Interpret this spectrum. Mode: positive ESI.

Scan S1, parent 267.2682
95.086 [1000] = C7H11+ loss of C11H24O,
81.070 [581] = C6H9+ loss of C12H26O,
109.101 [415] = C8H13+ loss of C10H22O,
85.101 [402] = C6H13+ loss of C12H22O,
83.086 [309] = C6H11+ loss of C12H24O,
97.101 [271] = C7H13+ loss of C11H22O,
252.873 [187],
224.879 [186],
220.908 [181],
233.883 [178],
244.049 [146],
113.964 [139],
238.876 [130],
123.117 [130] = C9H15+ loss of C9H20O,
249.185 [114],
111.117 [111] = C8H15+ loss of C10H20O,
243.868 [108],
216.881 [99],
225.885 [97],
229.871 [83],
121.101 [77] = C9H13+ loss of C9H22O,
123.081 [77],
93.070 [72] = C7H9+ loss of C11H26O,
210.881 [71],
107.086 [70] = C8H11+ loss of C10H24O,
202.897 [68],
161.133 [65],
133.101 [63],
249.149 [62],
172.978 [61],
119.086 [60],
231.138 [59],
147.117 [58],
196.883 [58],
221.906 [54],
211.887 [53]
-> The ion is C18H35O+. Eluted at 0.5 min.

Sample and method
Source given for the study: environmental samples
MS platform: Q Exactive
Preparation in this study: Seawater (200 L) filtered, acidified, solid phase extracted (PPL), eluted; analysed by LC-MS/MS in positive mode, data-dependent acquisition, Q Exactive.
Extract: solid phase extraction (PPL)
Material: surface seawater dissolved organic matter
Setting: pier surface seawater
Study: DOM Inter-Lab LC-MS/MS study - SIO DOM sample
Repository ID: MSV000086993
